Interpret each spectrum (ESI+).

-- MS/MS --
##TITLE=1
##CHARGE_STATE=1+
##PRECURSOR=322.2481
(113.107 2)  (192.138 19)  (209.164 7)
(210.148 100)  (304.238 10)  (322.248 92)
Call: Likely formula C18H31N3O2 ([M+H]+, ion C18H32N3O2+). tR 5.5 min.
Peaks:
  192.138 C12H18NO+
  209.164 C12H21N2O+
  210.148 C12H20NO2+
  304.238 C18H30N3O+ loss of H2O
  322.248 C18H32N3O2+ precursor

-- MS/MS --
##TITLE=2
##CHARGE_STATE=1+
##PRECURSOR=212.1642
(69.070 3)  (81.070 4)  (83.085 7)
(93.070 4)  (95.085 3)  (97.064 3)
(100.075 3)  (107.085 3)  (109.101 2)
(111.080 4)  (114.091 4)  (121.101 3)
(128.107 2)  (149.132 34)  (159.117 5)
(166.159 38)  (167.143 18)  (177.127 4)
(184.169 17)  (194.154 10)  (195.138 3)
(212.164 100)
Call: Composition C12H22NO2+; not identified further. tR 5.7 min.
Peaks:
  69.070 C5H9+
  81.070 C6H9+
  83.085 C6H11+
  93.070 C7H9+
  95.085 C7H11+
  97.064 C6H9O+
  100.075 C5H10NO+
  107.085 C8H11+
  109.101 C8H13+
  111.080 C7H11O+
  114.091 C6H12NO+ loss of C6H10O
  121.101 C9H13+ loss of C3H9NO2
  128.107 C7H14NO+ loss of C5H8O
  149.132 C11H17+ loss of CH5NO2
  159.117 C12H15+ loss of 2 H2O + NH3
  166.159 C11H20N+ loss of CH2O2
  167.143 C11H19O+ loss of CH3NO
  177.127 C12H17O+ loss of H2O + NH3
  184.169 C11H22NO+ loss of CO
  194.154 C12H20NO+ loss of H2O
  195.138 C12H19O2+ loss of NH3
  212.164 C12H22NO2+ precursor

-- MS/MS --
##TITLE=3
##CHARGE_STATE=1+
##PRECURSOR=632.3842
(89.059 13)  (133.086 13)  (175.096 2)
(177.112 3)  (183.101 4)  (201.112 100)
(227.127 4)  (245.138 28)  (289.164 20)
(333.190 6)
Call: Likely formula C28H54O14 ([M+NH4]+, ion C28H58NO14+). tR 5.6 min.
Peaks:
  89.059 C4H9O2+
  133.086 C6H13O3+
  201.112 C10H17O4+
  245.138 C12H21O5+
  289.164 C14H25O6+
  333.190 C16H29O7+
Possible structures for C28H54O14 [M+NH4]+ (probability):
  O=C(CCCCCCC(=O)OCCOCCOCCOCCOCCO)OCCOCCOCCOCCOCCO (in silico) (13%)
  O=C(O)CCCCCCC(=O)OCCOCCOCCOCCOCCOCCOCCOCCOCCOCCO (in silico) (6%)
  other (81%)

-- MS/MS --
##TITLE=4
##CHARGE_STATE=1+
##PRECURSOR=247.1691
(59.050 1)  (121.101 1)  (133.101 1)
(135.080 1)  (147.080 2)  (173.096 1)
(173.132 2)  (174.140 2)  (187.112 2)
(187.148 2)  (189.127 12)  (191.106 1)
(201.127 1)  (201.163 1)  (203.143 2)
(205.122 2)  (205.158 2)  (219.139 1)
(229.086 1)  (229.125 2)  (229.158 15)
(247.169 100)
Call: Composition C16H23O2+; not identified further. tR 6.2 min.
Peaks:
  59.050 C3H7O+
  121.101 C9H13+
  133.101 C10H13+
  135.080 C9H11O+
  147.080 C10H11O+
  173.096 C12H13O+ loss of C4H10O
  173.132 C13H17+ loss of C3H6O2
  174.140 C13H18+•
  187.112 C13H15O+ loss of C3H8O
  187.148 C14H19+ loss of C2H4O2
  189.127 C13H17O+ loss of C3H6O
  191.106 C12H15O2+ loss of C4H8
  201.127 C14H17O+ loss of C2H6O
  201.163 C15H21+ loss of CH2O2
  203.143 C14H19O+ loss of C2H4O
  205.122 C13H17O2+ loss of C3H6
  205.158 C14H21O+ loss of C2H2O
  229.158 C16H21O+ loss of H2O
  247.169 C16H23O2+ precursor

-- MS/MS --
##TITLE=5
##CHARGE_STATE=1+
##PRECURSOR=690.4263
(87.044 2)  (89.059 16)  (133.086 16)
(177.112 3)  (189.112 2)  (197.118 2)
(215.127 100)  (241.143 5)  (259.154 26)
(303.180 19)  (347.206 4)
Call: Likely formula C31H60O15 ([M+NH4]+, ion C31H64NO15+). tR 6.2 min.
Peaks:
  89.059 C4H9O2+
  133.086 C6H13O3+
  215.127 C11H19O4+
  241.143 C13H21O4+
  259.154 C13H23O5+
  303.180 C15H27O6+
  347.206 C17H31O7+
Possible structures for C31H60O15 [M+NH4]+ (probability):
  O=C(O)CCCCCCCC(=O)OCCOCCOCCOCCOCCOCCOCCOCCOCCOCCOCCO (in silico) (20%)
  other (80%)

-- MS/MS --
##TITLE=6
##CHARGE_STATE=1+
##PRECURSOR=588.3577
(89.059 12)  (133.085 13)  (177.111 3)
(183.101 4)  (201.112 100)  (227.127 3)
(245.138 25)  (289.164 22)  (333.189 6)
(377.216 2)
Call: Likely formula C26H50O13 ([M+NH4]+, ion C26H54NO13+). Class: Fatty Acyls. tR 5.5 min.
Peaks:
  89.059 C4H9O2+
  133.085 C6H13O3+
  201.112 C10H17O4+
  245.138 C12H21O5+
  289.164 C14H25O6+
Possible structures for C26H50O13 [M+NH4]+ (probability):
  O=C(CCCCCCC(=O)OCCOCCOCCOCCOCCO)OCCOCCOCCOCCO (in silico) (19%)
  other (81%)

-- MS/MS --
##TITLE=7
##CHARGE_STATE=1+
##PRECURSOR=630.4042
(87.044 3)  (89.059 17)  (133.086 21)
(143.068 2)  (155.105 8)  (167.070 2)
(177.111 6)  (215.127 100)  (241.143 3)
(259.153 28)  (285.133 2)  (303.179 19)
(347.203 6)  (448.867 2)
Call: Likely formula C29H56O13 ([M+NH4]+, ion C29H60NO13+). tR 6.0 min.
Peaks:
  89.059 C4H9O2+
  133.086 C6H13O3+
  155.105 C9H15O2+
  215.127 C11H19O4+
  259.153 C13H23O5+
  303.179 C15H27O6+

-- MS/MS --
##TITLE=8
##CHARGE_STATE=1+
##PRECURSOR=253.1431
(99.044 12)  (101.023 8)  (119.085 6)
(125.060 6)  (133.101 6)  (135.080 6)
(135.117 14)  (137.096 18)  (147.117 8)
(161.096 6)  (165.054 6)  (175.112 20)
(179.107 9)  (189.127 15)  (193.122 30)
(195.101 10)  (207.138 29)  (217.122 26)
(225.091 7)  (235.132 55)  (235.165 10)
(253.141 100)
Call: Likely formula C14H20O4 ([M+H]+, ion C14H21O4+). tR 5.4 min.
Peaks:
  99.044 C5H7O2+
  101.023 C4H5O3+
  119.085 C9H11+
  125.060 C7H9O2+
  133.101 C10H13+
  135.080 C9H11O+
  135.117 C10H15+
  137.096 C9H13O+
  147.117 C11H15+
  161.096 C11H13O+ loss of C3H8O3
  165.054 C9H9O3+ loss of C5H12O
  175.112 C12H15O+ loss of C2H6O3
  179.107 C11H15O2+ loss of C3H6O2
  189.127 C13H17O+ loss of CH2O2 + H2O
  193.122 C12H17O2+ loss of C2H4O2
  195.101 C11H15O3+ loss of C3H6O
  207.138 C13H19O2+ loss of CH2O2
  217.122 C14H17O2+ loss of 2 H2O
  235.132 C14H19O3+ loss of H2O
  253.141 C14H21O4+ precursor

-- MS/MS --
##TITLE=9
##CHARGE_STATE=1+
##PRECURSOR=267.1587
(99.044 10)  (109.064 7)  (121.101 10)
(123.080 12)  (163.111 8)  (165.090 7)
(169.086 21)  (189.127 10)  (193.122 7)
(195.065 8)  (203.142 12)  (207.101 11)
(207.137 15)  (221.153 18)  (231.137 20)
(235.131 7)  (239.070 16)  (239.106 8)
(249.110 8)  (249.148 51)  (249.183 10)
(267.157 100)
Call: Composition C15H23O4+; not identified further. tR 6.1 min.
Peaks:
  99.044 C5H7O2+
  109.064 C7H9O+
  121.101 C9H13+
  123.080 C8H11O+
  163.111 C11H15O+
  165.090 C10H13O2+
  169.086 C9H13O3+ loss of C6H10O
  189.127 C13H17O+ loss of C2H6O3
  193.122 C12H17O2+ loss of C3H6O2
  195.065 C10H11O4+ loss of C5H12
  203.142 C14H19O+ loss of CH2O2 + H2O
  207.101 C12H15O3+ loss of C3H8O
  207.137 C13H19O2+ loss of C2H4O2
  221.153 C14H21O2+ loss of CH2O2
  231.137 C15H19O2+ loss of 2 H2O
  249.148 C15H21O3+ loss of H2O
  267.157 C15H23O4+ precursor

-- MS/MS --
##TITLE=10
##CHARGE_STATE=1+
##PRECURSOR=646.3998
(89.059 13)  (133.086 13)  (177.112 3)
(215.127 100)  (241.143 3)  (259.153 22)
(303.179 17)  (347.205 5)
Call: Likely formula C29H56O14 ([M+NH4]+, ion C29H60NO14+). tR 6.1 min.
Peaks:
  89.059 C4H9O2+
  133.086 C6H13O3+
  215.127 C11H19O4+
  259.153 C13H23O5+
  303.179 C15H27O6+
  347.205 C17H31O7+
Possible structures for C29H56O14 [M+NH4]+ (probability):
  O=C(O)CCCCCCCC(=O)OCCOCCOCCOCCOCCOCCOCCOCCOCCOCCO (in silico) (16%)
  other (84%)

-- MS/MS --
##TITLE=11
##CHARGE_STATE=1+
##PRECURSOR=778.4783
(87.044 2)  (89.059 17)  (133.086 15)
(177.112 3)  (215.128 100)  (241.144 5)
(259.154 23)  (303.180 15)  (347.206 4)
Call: Likely formula C35H68O17 ([M+NH4]+, ion C35H72NO17+). tR 6.3 min.
Peaks:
  89.059 C4H9O2+
  133.086 C6H13O3+
  215.128 C11H19O4+
  241.144 C13H21O4+
  259.154 C13H23O5+
  303.180 C15H27O6+
Possible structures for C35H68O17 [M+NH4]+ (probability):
  O=C(O)CCCCCCCC(=O)OCCOCCOCCOCCOCCOCCOCCOCCOCCOCCOCCOCCOCCO (in silico) (22%)
  other (78%)

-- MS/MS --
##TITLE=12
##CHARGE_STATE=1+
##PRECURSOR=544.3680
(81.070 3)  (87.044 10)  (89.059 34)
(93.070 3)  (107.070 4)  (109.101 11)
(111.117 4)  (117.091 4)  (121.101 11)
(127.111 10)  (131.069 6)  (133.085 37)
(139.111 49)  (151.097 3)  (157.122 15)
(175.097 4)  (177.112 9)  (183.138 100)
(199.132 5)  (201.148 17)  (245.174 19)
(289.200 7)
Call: Likely formula C25H50O11 ([M+NH4]+, ion C25H54NO11+). tR 6.3 min.
Peaks:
  87.044 C4H7O2+
  89.059 C4H9O2+
  109.101 C8H13+
  121.101 C9H13+
  127.111 C8H15O+
  131.069 C6H11O3+
  133.085 C6H13O3+
  139.111 C9H15O+
  157.122 C9H17O2+
  177.112 C8H17O4+
  183.138 C11H19O2+
  199.132 C11H19O3+
  201.148 C11H21O3+
  245.174 C13H25O4+
  289.200 C15H29O5+

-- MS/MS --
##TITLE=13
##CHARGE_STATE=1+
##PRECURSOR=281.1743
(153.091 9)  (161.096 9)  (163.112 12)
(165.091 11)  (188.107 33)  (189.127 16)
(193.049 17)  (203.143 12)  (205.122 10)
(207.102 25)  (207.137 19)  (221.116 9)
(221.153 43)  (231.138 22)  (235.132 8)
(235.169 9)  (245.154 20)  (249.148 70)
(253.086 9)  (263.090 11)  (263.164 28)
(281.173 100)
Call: Composition C16H25O4+; not identified further. tR 6.3 min.
Peaks:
  153.091 C9H13O2+
  161.096 C11H13O+
  163.112 C11H15O+
  165.091 C10H13O2+
  189.127 C13H17O+ loss of C3H8O3
  203.143 C14H19O+ loss of C2H6O3
  205.122 C13H17O2+ loss of C3H8O2
  207.102 C12H15O3+ loss of C4H10O
  207.137 C13H19O2+ loss of C3H6O2
  221.116 C13H17O3+ loss of C3H8O
  221.153 C14H21O2+ loss of C2H4O2
  231.138 C15H19O2+ loss of CH6O2
  235.132 C14H19O3+ loss of C2H6O
  235.169 C15H23O2+ loss of CH2O2
  245.154 C16H21O2+ loss of 2 H2O
  249.148 C15H21O3+ loss of CH4O
  263.164 C16H23O3+ loss of H2O
  281.173 C16H25O4+ precursor

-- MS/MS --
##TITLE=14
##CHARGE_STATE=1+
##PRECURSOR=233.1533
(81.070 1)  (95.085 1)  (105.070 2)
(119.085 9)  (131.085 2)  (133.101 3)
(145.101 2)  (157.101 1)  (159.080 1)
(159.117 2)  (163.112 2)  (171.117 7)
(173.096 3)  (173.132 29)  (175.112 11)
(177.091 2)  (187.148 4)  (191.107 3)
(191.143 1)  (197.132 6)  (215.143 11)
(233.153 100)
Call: Composition C15H21O2+; not identified further. tR 6.2 min.
Peaks:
  95.085 C7H11+
  105.070 C8H9+
  119.085 C9H11+
  131.085 C10H11+
  133.101 C10H13+
  145.101 C11H13+ loss of C4H8O2
  157.101 C12H13+ loss of C3H8O2
  159.080 C11H11O+ loss of C4H10O
  159.117 C12H15+ loss of C3H6O2
  163.112 C11H15O+ loss of C4H6O
  171.117 C13H15+ loss of C2H6O2
  173.096 C12H13O+ loss of C3H8O
  173.132 C13H17+ loss of C2H4O2
  175.112 C12H15O+ loss of C3H6O
  177.091 C11H13O2+ loss of C4H8
  187.148 C14H19+ loss of CH2O2
  191.107 C12H15O2+ loss of C3H6
  191.143 C13H19O+ loss of C2H2O
  197.132 C15H17+ loss of 2 H2O
  215.143 C15H19O+ loss of H2O
  233.153 C15H21O2+ precursor

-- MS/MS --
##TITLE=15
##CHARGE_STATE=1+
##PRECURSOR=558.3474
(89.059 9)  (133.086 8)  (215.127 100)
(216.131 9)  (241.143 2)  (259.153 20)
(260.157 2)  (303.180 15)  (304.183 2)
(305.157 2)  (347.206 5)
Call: Likely formula C25H48O12 ([M+NH4]+, ion C25H52NO12+). tR 5.9 min.
Peaks:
  89.059 C4H9O2+
  133.086 C6H13O3+
  215.127 C11H19O4+
  259.153 C13H23O5+
  303.180 C15H27O6+
Possible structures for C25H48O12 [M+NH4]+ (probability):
  O=C(O)CCCCCCCC(=O)OCCOCCOCCOCCOCCOCCOCCOCCO (in silico) (13%)
  O=C(CCCCCCCC(=O)OCCOCCOCCOCCO)OCCOCCOCCOCCO (in silico) (9%)
  other (78%)

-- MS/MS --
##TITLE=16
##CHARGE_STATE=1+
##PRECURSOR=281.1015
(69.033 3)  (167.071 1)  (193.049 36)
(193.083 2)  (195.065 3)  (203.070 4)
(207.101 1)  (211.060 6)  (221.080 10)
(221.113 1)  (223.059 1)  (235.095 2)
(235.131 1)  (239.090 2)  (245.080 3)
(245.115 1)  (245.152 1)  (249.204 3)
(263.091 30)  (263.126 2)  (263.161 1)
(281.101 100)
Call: Likely formula C14H16O6 ([M+H]+, ion C14H17O6+). tR 5.4 min.
Peaks:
  69.033 C4H5O+
  193.049 C10H9O4+ loss of C4H8O2
  195.065 C10H11O4+ loss of C4H6O2
  203.070 C12H11O3+ loss of C2H6O3
  211.060 C10H11O5+ loss of C4H6O
  221.080 C12H13O4+ loss of C2H4O2
  235.095 C13H15O4+ loss of CH2O2
  239.090 C12H15O5+ loss of C2H2O
  245.080 C14H13O4+ loss of 2 H2O
  263.091 C14H15O5+ loss of H2O
  281.101 C14H17O6+ precursor

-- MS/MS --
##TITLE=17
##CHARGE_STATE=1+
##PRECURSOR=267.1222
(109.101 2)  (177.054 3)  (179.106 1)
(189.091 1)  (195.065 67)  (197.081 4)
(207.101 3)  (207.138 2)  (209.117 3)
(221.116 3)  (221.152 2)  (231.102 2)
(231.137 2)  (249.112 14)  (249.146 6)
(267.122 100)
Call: Composition C14H19O5+; not identified further. tR 5.2 min.
Peaks:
  177.054 C10H9O3+ loss of C4H10O2
  195.065 C10H11O4+ loss of C4H8O
  197.081 C10H13O4+ loss of C4H6O
  207.101 C12H15O3+ loss of C2H4O2
  221.116 C13H17O3+ loss of CH2O2
  249.112 C14H17O4+ loss of H2O
  267.122 C14H19O5+ precursor

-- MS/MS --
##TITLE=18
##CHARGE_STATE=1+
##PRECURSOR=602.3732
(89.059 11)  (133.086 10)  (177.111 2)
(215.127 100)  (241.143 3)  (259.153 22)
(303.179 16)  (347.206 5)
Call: Likely formula C27H52O13 ([M+NH4]+, ion C27H56NO13+). tR 6.0 min.
Peaks:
  89.059 C4H9O2+
  133.086 C6H13O3+
  215.127 C11H19O4+
  259.153 C13H23O5+
  303.179 C15H27O6+
Possible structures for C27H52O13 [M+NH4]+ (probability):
  O=C(O)CCCCCCCC(=O)OCCOCCOCCOCCOCCOCCOCCOCCOCCO (in silico) (15%)
  O=C(CCCCCCCC(=O)OCCOCCOCCOCCOCCO)OCCOCCOCCOCCO (in silico) (7%)
  other (78%)

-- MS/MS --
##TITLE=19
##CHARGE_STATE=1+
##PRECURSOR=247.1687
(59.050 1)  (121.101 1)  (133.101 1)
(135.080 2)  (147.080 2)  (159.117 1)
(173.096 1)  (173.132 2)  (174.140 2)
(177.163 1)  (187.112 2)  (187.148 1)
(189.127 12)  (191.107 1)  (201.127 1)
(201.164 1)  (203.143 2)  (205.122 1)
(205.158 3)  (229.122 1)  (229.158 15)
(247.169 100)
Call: Composition C16H23O2+; not identified further. tR 5.8 min.
Peaks:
  59.050 C3H7O+
  121.101 C9H13+
  133.101 C10H13+
  135.080 C9H11O+
  147.080 C10H11O+
  159.117 C12H15+ loss of C4H8O2
  173.096 C12H13O+ loss of C4H10O
  173.132 C13H17+ loss of C3H6O2
  174.140 C13H18+•
  177.163 C13H21+ loss of C3H2O2
  187.112 C13H15O+ loss of C3H8O
  187.148 C14H19+ loss of C2H4O2
  189.127 C13H17O+ loss of C3H6O
  191.107 C12H15O2+ loss of C4H8
  201.127 C14H17O+ loss of C2H6O
  201.164 C15H21+ loss of CH2O2
  203.143 C14H19O+ loss of C2H4O
  205.122 C13H17O2+ loss of C3H6
  205.158 C14H21O+ loss of C2H2O
  229.158 C16H21O+ loss of H2O
  247.169 C16H23O2+ precursor

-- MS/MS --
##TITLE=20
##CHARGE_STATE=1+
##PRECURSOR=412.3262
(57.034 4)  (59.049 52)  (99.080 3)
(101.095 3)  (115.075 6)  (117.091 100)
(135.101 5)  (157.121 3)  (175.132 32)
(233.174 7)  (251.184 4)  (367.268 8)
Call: Likely formula C20H42O7 ([M+NH4]+, ion C20H46NO7+). tR 5.8 min.
Peaks:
  59.049 C3H7O+
  115.075 C6H11O2+
  117.091 C6H13O2+
  135.101 C6H15O3+
  175.132 C9H19O3+
  251.184 C12H27O5+
  367.268 C18H39O7+ loss of C2H7N
Possible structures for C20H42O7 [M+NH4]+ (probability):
  CCOC(C)COC(C)COC(C)COC(C)COC(C)COC(C)CO (24%)
  CCOCC(C)OCC(C)OCC(C)OCC(C)OCC(C)OCC(C)O (20%)
  other (56%)

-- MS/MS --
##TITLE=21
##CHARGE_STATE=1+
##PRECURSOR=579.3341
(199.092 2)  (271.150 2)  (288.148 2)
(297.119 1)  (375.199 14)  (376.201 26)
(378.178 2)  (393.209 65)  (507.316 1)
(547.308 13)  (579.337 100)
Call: Likely formula C26H52O12 ([M+Na]+, ion C26H52NaO12+). Another ion of the same compound would help confirm this. tR 6.2 min.
Peaks:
  375.199 C16H32NaO8+
  393.209 C16H34NaO9+
  547.308 C25H48NaO11+ loss of CH4O
  579.337 C26H52NaO12+ precursor

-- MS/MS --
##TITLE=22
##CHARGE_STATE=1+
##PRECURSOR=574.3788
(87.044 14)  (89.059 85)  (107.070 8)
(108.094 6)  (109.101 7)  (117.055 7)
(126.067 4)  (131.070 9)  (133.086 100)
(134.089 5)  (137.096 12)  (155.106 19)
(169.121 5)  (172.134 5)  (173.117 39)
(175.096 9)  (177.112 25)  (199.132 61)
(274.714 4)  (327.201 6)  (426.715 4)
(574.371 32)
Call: Likely formula C26H52O12 ([M+NH4]+, ion C26H56NO12+). tR 6.2 min.
Peaks:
  87.044 C4H7O2+
  89.059 C4H9O2+
  107.070 C4H11O3+
  109.101 C8H13+
  117.055 C5H9O3+
  131.070 C6H11O3+
  133.086 C6H13O3+
  137.096 C9H13O+
  155.106 C9H15O2+
  169.121 C10H17O2+
  172.134 C9H18NO2+
  173.117 C9H17O3+
  175.096 C8H15O4+
  177.112 C8H17O4+
  199.132 C11H19O3+
  327.201 C14H31O8+

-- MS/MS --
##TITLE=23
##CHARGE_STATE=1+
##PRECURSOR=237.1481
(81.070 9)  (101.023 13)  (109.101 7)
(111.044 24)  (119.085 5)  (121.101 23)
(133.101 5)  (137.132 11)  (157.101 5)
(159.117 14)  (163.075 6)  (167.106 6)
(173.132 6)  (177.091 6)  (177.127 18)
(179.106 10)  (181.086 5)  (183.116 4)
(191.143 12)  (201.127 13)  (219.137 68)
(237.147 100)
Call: Composition C14H21O3+; not identified further. tR 6.1 min.
Peaks:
  81.070 C6H9+
  101.023 C4H5O3+
  109.101 C8H13+
  111.044 C6H7O2+
  119.085 C9H11+
  121.101 C9H13+
  133.101 C10H13+
  137.132 C10H17+
  157.101 C12H13+ loss of C2H8O3
  159.117 C12H15+ loss of C2H6O3
  163.075 C10H11O2+ loss of C4H10O
  167.106 C10H15O2+ loss of C4H6O
  173.132 C13H17+ loss of CH2O2 + H2O
  177.091 C11H13O2+ loss of C3H8O
  177.127 C12H17O+ loss of C2H4O2
  179.106 C11H15O2+ loss of C3H6O
  181.086 C10H13O3+ loss of C4H8
  183.116 C14H15+ loss of 3 H2O
  191.143 C13H19O+ loss of CH2O2
  201.127 C14H17O+ loss of 2 H2O
  219.137 C14H19O2+ loss of H2O
  237.147 C14H21O3+ precursor

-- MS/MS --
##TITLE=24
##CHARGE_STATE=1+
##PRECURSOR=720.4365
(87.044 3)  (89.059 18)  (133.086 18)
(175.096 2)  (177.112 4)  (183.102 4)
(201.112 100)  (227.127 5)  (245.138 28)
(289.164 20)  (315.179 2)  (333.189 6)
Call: Likely formula C32H62O16 ([M+NH4]+, ion C32H66NO16+). tR 5.8 min.
Peaks:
  89.059 C4H9O2+
  133.086 C6H13O3+
  183.102 C10H15O3+
  201.112 C10H17O4+
  227.127 C12H19O4+
  245.138 C12H21O5+
  289.164 C14H25O6+
  333.189 C16H29O7+
Possible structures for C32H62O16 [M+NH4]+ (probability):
  O=C(CCCCCCC(=O)OCCOCCOCCOCCOCCOCCO)OCCOCCOCCOCCOCCOCCO (in silico) (8%)
  O=C(O)CCCCCCC(=O)OCCOCCOCCOCCOCCOCCOCCOCCOCCOCCOCCOCCO (in silico) (8%)
  other (84%)

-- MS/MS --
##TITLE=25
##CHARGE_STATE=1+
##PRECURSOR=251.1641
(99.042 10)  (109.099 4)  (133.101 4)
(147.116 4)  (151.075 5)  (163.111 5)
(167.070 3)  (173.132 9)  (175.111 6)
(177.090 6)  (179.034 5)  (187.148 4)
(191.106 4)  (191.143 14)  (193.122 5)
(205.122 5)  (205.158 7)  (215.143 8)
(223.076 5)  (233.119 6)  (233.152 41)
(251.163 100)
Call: Likely formula C15H22O3 ([M+H]+, ion C15H23O3+). tR 6.2 min.
Peaks:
  133.101 C10H13+
  147.116 C11H15+
  151.075 C9H11O2+
  163.111 C11H15O+ loss of C4H8O2
  167.070 C9H11O3+ loss of C6H12
  173.132 C13H17+ loss of C2H6O3
  175.111 C12H15O+ loss of C3H8O2
  177.090 C11H13O2+ loss of C4H10O
  187.148 C14H19+ loss of CH2O2 + H2O
  191.106 C12H15O2+ loss of C3H8O
  191.143 C13H19O+ loss of C2H4O2
  193.122 C12H17O2+ loss of C3H6O
  205.122 C13H17O2+ loss of C2H6O
  205.158 C14H21O+ loss of CH2O2
  215.143 C15H19O+ loss of 2 H2O
  233.152 C15H21O2+ loss of H2O
  251.163 C15H23O3+ precursor

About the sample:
Source given for the study: environmental samples
Acquired on: LTQ Orbitrap Elite
Sample: material: sea spray aerosol on filter
Study: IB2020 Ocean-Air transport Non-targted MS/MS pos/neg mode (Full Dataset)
